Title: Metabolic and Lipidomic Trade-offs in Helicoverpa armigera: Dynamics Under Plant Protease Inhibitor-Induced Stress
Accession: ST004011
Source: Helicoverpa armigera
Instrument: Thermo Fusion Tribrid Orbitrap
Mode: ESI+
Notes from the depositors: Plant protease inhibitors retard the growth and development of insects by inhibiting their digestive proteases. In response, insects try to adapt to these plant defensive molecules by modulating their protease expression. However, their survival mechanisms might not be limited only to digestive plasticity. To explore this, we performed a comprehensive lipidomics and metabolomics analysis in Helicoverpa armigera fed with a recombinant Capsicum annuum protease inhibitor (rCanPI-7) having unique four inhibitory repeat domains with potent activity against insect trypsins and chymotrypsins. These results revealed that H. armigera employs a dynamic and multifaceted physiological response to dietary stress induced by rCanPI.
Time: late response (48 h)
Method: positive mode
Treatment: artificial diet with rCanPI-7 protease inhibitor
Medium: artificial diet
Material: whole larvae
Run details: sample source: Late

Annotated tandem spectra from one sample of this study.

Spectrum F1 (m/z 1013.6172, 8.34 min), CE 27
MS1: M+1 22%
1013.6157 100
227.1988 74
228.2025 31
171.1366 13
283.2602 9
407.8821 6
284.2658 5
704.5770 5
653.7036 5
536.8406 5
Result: Not annotated.

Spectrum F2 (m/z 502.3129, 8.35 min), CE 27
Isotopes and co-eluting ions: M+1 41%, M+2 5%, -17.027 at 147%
133.1003 100 C10H13+
149.0951 24 C10H13O+
171.1003 22 C9H15O3+
189.1108 15 C9H17O4+
153.0900 10 C9H13O2+
111.0798 6
127.0745 4
109.0641 3 C7H9O+
85.0643 3 C5H9O+
147.0794 3 C10H11O+
Result: C29H40O6, [M+NH4]+: CCCc1ccc(C2OC(C(O)CO)C3OC(c4ccc(CCC)cc4)OC(CCC)C3O2)cc1 or an isomer (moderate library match).

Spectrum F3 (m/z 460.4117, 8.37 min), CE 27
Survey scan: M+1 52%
109.1005 100 C8H13+
95.0850 87 C7H11+
81.0694 80 C6H9+
121.1005 77 C9H13+
107.0849 59 C8H11+
149.1314 57 C11H17+
135.1159 57 C10H15+
123.1160 53 C9H15+
177.1624 36 C13H21+
147.1159 34 C11H15+
Result: C30H54NO2+; most likely C30H50O2 as [M+NH4]+. No structure assigned. Likely class: Prenol lipids. Confidence 0.91.

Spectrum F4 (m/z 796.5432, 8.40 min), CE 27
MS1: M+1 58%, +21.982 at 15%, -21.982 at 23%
184.0720 100 C5H15NO4P+
796.5432 4 precursor
86.0959 3
613.4760 3
124.9990 2
104.1064 1
Result: C44H79NO9P+; most likely C44H78NO9P as [M+H]+. No structure assigned. Likely class: Glycerophospholipids. Confidence 0.96.

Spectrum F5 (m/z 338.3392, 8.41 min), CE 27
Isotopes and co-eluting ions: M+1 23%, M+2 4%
338.3392 100 precursor
97.1007 94 C7H13+
83.0850 77 C6H11+
95.0850 72 C7H11+
135.1160 67 C10H15+
109.1006 54 C8H13+
111.1162 50 C8H15+
321.3130 50 C22H41O+ (loss of NH3)
81.0695 48 C6H9+
303.3022 47 C22H39+ (loss of H2O + NH3)
Result: The ion is C22H44NO+. Confidence 1.00.

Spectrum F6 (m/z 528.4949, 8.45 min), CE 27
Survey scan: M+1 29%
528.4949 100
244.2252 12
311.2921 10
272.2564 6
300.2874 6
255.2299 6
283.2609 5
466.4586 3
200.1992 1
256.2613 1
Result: Not annotated.

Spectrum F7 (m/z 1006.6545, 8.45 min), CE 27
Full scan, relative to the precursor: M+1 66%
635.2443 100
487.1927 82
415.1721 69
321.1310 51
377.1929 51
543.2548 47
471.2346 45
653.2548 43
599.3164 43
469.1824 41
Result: Unassigned.

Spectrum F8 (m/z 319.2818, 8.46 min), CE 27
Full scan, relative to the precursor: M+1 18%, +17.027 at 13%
103.0747 100 C5H11O2+
85.1006 53 C6H13+
83.0852 25 C6H11+
97.1006 15 C7H13+
272.8628 8
206.9209 7
Result: C18H39O4+; most likely C18H38O4 as [M+H]+. No structure assigned. Likely class: Organooxygen compounds. Confidence 0.95.
Candidates for C18H38O4 [M+H]+, with the chance of each: 1-[2-[2-(2-methoxyethoxy)ethoxy]ethoxy]undecane, CCCCCCCCCCCOCCOCCOCCOC 0.11; not listed 0.89

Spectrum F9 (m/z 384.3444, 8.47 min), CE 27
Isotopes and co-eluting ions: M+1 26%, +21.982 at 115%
338.3393 100 C22H44NO+ (loss of CH2O2)
303.3025 52 C22H39+ (loss of CH7NO3)
321.3128 51 C22H41O+ (loss of CH5NO2)
97.1007 37 C7H13+
202.2150 28 C12H28NO+
230.2461 27 C14H32NO+
174.1841 27 C10H24NO+
83.0851 26 C6H11+
111.1162 22 C8H15+
95.0850 21 C7H11+
Result: C23H46NO3+; most likely C23H45NO3 as [M+H]+. No structure assigned. Confidence 0.95.
Candidates for C23H45NO3 [M+H]+, with the chance of each: 23-amino-23-oxotricosanoic acid, NC(=O)CCCCCCCCCCCCCCCCCCCCCC(=O)O 0.14; not listed 0.86

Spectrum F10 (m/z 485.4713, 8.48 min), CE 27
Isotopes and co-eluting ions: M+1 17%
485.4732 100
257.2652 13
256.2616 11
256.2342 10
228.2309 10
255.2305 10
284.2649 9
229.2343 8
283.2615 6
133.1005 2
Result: Unassigned.

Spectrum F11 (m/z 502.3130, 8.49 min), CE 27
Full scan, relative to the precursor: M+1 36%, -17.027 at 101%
133.1003 100 C10H13+
149.0951 25 C10H13O+
171.1004 22 C9H15O3+
189.1108 16 C9H17O4+
153.0900 9 C9H13O2+
111.0799 7
85.0643 4 C5H9O+
127.0747 4
147.0796 3 C10H11O+
91.0538 3 C7H7+
Result: Level 3: C29H40O6 | [M+NH4]+ | CCCc1ccc(C2OC(C(O)CO)C3OC(c4ccc(CCC)cc4)OC(CCC)C3O2)cc1 or isomer

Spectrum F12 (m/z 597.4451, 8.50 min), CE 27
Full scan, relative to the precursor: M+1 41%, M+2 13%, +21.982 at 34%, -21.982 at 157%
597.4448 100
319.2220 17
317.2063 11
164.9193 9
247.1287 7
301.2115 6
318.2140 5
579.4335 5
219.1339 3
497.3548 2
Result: Unassigned.
